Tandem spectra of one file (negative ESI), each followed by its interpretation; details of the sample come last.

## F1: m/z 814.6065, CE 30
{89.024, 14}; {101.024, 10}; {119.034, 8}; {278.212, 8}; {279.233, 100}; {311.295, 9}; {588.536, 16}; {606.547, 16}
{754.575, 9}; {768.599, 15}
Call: The ion is C45H84NO11-. Estimated probability 1.00. tR 11.9 min.
Peaks:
- 89.024: C3H5O3-
- 101.024: C4H5O3-
- 119.034: C4H7O4-
- 278.212: C17H28NO2-
- 279.233: C18H31O2-
- 311.295: C20H39O2-
- 588.536: C38H70NO3-
- 606.547: C38H72NO4-
- 768.599: C44H82NO9-

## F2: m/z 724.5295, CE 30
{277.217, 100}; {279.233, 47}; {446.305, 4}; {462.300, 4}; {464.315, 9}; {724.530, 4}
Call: Lipid PE O-36:4 (C41H76NO7P, [M-H]-); chains and positions are not fixed. Estimated probability 0.93. tR 11.9 min.
Peaks:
- 277.217: C18H29O2-
- 279.233: C18H31O2-
- 462.300: C23H45NO6P-
- 464.315: C23H47NO6P-
- 724.530: precursor

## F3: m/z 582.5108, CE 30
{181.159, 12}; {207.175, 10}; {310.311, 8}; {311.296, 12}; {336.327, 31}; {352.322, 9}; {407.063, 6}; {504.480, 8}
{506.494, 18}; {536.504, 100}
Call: The ion is C35H68NO5-. Estimated probability 0.99. tR 11.9 min.
Peaks:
- 181.159: C12H21O-
- 207.175: C14H23O-
- 310.311: C20H40NO-
- 311.296: C20H39O2-
- 336.327: C22H42NO-
- 352.322: C22H42NO2-
- 504.480: C33H62NO2-
- 506.494: C33H64NO2-
- 536.504: C34H66NO3-

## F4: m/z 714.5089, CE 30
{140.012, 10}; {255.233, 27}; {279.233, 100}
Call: phosphatidylethanolamine; PE 16:0_18:2; C39H74NO8P; [M-H]-. Chain lengths come from the fragments; sn-positions and double-bond positions are open. tR 11.9 min.
Peaks:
- 140.012: C2H7NO4P-
- 255.233: C16H31O2-
- 279.233: C18H31O2-

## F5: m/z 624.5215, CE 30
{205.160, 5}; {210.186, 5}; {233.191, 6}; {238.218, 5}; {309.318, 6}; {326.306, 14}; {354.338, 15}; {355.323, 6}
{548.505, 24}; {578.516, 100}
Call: The ion is C37H70NO6-. Likely class: Fatty Acyls. Estimated probability 0.94. tR 11.9 min.
Peaks:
- 205.160: C14H21O-
- 210.186: C13H24NO-
- 233.191: C16H25O-
- 238.218: C15H28NO-
- 309.318: C21H41O-
- 326.306: C20H40NO2-
- 354.338: C22H44NO2-
- 355.323: C22H43O3-
- 548.505: C35H66NO3-
- 578.516: C36H68NO4-

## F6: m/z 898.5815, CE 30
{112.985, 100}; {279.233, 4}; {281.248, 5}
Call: The ion is C46H86NNaO12P-. This ion alone may not settle the call. Estimated probability 0.98. tR 11.9 min.
Peaks:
- 112.985: C2H2NaO4-
- 281.248: C18H33O2-

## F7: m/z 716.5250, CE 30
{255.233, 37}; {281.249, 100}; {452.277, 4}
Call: Lipid: PE 16:0_18:1 (C39H76NO8P, [M-H]-). tR 11.9 min.
Peaks:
- 255.233: C16H31O2-
- 281.249: C18H33O2-

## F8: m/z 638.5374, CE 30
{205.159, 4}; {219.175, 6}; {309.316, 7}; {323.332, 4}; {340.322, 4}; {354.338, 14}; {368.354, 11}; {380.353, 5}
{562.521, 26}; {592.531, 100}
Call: The ion is C38H72NO6-. Estimated probability 0.90. tR 11.9 min.
Peaks:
- 219.175: C15H23O-
- 309.316: C21H41O-
- 323.332: C22H43O-
- 340.322: C21H42NO2-
- 354.338: C22H44NO2-
- 368.354: C23H46NO2-
- 380.353: C24H46NO2-
- 562.521: C36H68NO3-
- 592.531: C37H70NO4-

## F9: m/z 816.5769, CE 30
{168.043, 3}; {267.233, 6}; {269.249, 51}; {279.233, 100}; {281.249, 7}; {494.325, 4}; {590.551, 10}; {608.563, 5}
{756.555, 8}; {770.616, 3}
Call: Head-group and chain ions give phosphatidylcholine: PC 17:0_18:2, C43H82NO8P, [M+HCOO]-. tR 11.9 min.
Peaks:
- 267.233: C17H31O2-
- 269.249: C17H33O2-
- 279.233: C18H31O2-
- 281.249: C18H33O2-
- 494.325: C24H49NO7P-
- 590.551: C38H72NO3-
- 608.563: C38H74NO4-
- 756.555: C42H79NO8P-

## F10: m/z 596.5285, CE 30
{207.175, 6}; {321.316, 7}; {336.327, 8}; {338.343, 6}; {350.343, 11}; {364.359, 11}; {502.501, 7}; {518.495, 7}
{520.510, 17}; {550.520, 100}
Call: The ion is C36H70NO5-. Estimated probability 0.98. tR 12.0 min.
Peaks:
- 207.175: C14H23O-
- 321.316: C22H41O-
- 336.327: C22H42NO-
- 338.343: C22H44NO-
- 350.343: C23H44NO-
- 364.359: C24H46NO-
- 502.501: C34H64NO-
- 518.495: C34H64NO2-
- 520.510: C34H66NO2-
- 550.520: C35H68NO3-

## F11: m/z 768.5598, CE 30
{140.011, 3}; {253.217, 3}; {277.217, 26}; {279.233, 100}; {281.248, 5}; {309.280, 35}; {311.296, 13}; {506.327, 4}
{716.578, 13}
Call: PE 38:3, C43H80NO8P, [M-H]-; phosphatidylethanolamine by its class-specific fragments. tR 12.0 min.
Peaks:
- 277.217: C18H29O2-
- 279.233: C18H31O2-
- 281.248: C18H33O2-
- 309.280: C20H37O2-
- 311.296: C20H39O2-

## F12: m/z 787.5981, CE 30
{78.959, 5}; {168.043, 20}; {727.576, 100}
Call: Level 3: SM 37:2;O2 | C42H83N2O6P | [M+HCOO]-. tR 12.0 min.
Peaks:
- 78.959: O3P-
- 168.043: C4H11NO4P-
- 727.576: C41H80N2O6P-

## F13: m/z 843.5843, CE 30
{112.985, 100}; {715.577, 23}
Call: The ion is C43H85N2NaO10P-. This ion alone may not settle the call. Estimated probability 0.97. tR 12.0 min.
Peaks:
- 112.985: C2H2NaO4-

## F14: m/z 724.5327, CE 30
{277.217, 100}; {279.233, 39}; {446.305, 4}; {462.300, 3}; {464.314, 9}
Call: Lipid PE O-36:4 (C41H76NO7P, [M-H]-); chains and positions are not fixed. Estimated probability 0.93. tR 12.0 min.
Peaks:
- 277.217: C18H29O2-
- 279.233: C18H31O2-
- 446.305: C23H45NO5P-
- 464.314: C23H47NO6P-

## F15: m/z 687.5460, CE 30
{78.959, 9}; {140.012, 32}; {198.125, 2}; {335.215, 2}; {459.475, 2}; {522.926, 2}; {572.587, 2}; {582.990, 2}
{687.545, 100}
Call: C38H76N2O6P-; most likely C38H77N2O6P as [M-H]-. No structure assigned. Estimated probability 0.93. tR 12.0 min.
Peaks:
- 78.959: O3P-
- 140.012: C2H7NO4P-
- 198.125: C7H21NO3P-
- 687.545: precursor

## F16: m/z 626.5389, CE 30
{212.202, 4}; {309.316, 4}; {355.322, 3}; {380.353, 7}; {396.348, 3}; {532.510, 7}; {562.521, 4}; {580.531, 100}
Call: The ion is C37H72NO6-. Likely class: Organooxygen compounds. Estimated probability 0.99. tR 12.0 min.
Peaks:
- 212.202: C13H26NO-
- 380.353: C24H46NO2-
- 532.510: C35H66NO2-
- 580.531: C36H70NO4-

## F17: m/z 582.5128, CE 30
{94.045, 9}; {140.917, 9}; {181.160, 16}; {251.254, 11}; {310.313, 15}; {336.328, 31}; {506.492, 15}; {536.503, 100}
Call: The ion is C35H68NO5-. Estimated probability 0.99. tR 12.0 min.
Peaks:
- 181.160: C12H21O-
- 310.313: C20H40NO-
- 336.328: C22H42NO-
- 506.492: C33H64NO2-
- 536.503: C34H66NO3-

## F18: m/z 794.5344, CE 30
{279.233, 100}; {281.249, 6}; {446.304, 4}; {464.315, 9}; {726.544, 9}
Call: Lipid PE O-36:3 (C41H78NO7P, [M-H+HCOONa]-); chains and positions are not fixed. This ion alone may not settle the call. Estimated probability 0.90. tR 12.0 min.
Peaks:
- 279.233: C18H31O2-
- 281.249: C18H33O2-

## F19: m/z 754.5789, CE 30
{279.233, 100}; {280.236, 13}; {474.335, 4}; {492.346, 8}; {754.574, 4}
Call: Lipid PE O-38:3 (C43H82NO7P, [M-H]-); chains and positions are not fixed. Estimated probability 0.91. tR 12.1 min.
Peaks:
- 279.233: C18H31O2-
- 492.346: C25H51NO6P-
- 754.574: precursor

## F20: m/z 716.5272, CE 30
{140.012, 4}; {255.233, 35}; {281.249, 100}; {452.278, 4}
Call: Fragments are those of a phosphatidylethanolamine. Mass fits PE 16:0_18:1, C39H76NO8P, as [M-H]-. tR 12.1 min.
Peaks:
- 140.012: C2H7NO4P-
- 255.233: C16H31O2-
- 281.249: C18H33O2-

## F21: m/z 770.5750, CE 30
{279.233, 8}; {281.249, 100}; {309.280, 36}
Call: Level 3: PE 18:1_20:1 | C43H82NO8P | [M-H]-. tR 12.1 min.
Peaks:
- 279.233: C18H31O2-
- 281.249: C18H33O2-
- 309.280: C20H37O2-

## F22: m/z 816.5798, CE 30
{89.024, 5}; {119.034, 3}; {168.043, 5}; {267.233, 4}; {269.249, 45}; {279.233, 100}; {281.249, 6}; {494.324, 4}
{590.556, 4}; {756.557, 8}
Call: Fragments are those of a phosphatidylcholine. Mass fits PC 17:0_18:2, C43H82NO8P, as [M+HCOO]-. tR 12.1 min.
Peaks:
- 89.024: C3H5O3-
- 168.043: C4H11NO4P-
- 267.233: C17H31O2-
- 269.249: C17H33O2-
- 279.233: C18H31O2-
- 281.249: C18H33O2-
- 494.324: C24H49NO7P-
- 756.557: C42H79NO8P-

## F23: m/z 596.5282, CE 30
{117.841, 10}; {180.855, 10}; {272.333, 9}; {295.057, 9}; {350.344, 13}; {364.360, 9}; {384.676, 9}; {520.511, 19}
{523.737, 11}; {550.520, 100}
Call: The ion is C36H70NO5-. Estimated probability 0.99. tR 12.1 min.
Peaks:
- 350.344: C23H44NO-
- 364.360: C24H46NO-
- 520.511: C34H66NO2-
- 550.520: C35H68NO3-

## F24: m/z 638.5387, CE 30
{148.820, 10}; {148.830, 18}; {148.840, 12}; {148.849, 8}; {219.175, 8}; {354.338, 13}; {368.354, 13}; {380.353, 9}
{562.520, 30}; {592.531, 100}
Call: The ion is C38H72NO6-. Estimated probability 0.90. tR 12.1 min.
Peaks:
- 219.175: C15H23O-
- 354.338: C22H44NO2-
- 368.354: C23H46NO2-
- 380.353: C24H46NO2-
- 562.520: C36H68NO3-
- 592.531: C37H70NO4-

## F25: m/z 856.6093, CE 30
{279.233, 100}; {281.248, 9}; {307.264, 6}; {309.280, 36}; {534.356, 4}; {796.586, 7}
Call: Level 3: PC 18:2_20:1 | C46H86NO8P | [M+HCOO]-. tR 12.1 min.
Peaks:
- 279.233: C18H31O2-
- 281.248: C18H33O2-
- 307.264: C20H35O2-
- 309.280: C20H37O2-
- 796.586: C45H83NO8P-

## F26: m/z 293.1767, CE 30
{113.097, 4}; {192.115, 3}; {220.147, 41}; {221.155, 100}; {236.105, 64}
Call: C17H25O4-; most likely C17H26O4 as [M-H]-. No structure assigned. Estimated probability 0.97. tR 12.1 min.
Candidates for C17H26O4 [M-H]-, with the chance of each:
- CC(C)(C)C1=CC(O)(CCC(=O)O)C=C(C(C)(C)C)C1=O: 36%
- CCOC(=O)C1=CC(O)(C(C)(C)C)C(=O)C(C(C)(C)C)=C1: 4%
- (3,5-ditert-butyl-4-hydroxyphenyl) 3-hydroxypropanoate, CC(C)(C)c1cc(OC(=O)CCO)cc(C(C)(C)C)c1O: 4%
- none of these: 56%
Peaks:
- 220.147: C14H20O2-•
- 221.155: C14H21O2-
- 236.105: C13H16O4-•

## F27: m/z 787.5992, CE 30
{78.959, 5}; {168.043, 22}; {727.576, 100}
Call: Level 3: SM 37:2;O2 | C42H83N2O6P | [M+HCOO]-. Sum composition; the individual chains are not resolved. tR 12.1 min.
Peaks:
- 78.959: O3P-
- 168.043: C4H11NO4P-
- 727.576: C41H80N2O6P-

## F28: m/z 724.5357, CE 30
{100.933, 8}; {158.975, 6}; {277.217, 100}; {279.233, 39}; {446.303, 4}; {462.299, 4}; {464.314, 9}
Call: The ion is C41H75NO7P-. Estimated probability 0.99. tR 12.1 min.
Peaks:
- 277.217: C18H29O2-
- 279.233: C18H31O2-
- 446.303: C23H45NO5P-
- 462.299: C23H45NO6P-
- 464.314: C23H47NO6P-

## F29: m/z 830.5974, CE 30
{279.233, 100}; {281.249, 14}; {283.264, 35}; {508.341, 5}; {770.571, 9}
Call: Fragments are those of a phosphatidylcholine. Mass fits PC 36:2, C44H84NO8P, as [M+HCOO]-. tR 12.1 min.
Peaks:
- 279.233: C18H31O2-
- 281.249: C18H33O2-
- 283.264: C18H35O2-
- 508.341: C25H51NO7P-
- 770.571: C43H81NO8P-

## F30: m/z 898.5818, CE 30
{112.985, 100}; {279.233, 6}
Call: The ion is C46H86NNaO12P-. This ion alone may not settle the call. Estimated probability 0.97. tR 12.1 min.
Peaks:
- 112.985: C2H2NaO4-
- 279.233: C18H31O2-

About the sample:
Organism: Helicoverpa armigera
MS platform: Thermo Fusion Tribrid Orbitrap
Time: late response (48 h)
Material: whole larvae
Treatment: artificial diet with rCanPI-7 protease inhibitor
Medium: artificial diet
Method: negative mode
Sample: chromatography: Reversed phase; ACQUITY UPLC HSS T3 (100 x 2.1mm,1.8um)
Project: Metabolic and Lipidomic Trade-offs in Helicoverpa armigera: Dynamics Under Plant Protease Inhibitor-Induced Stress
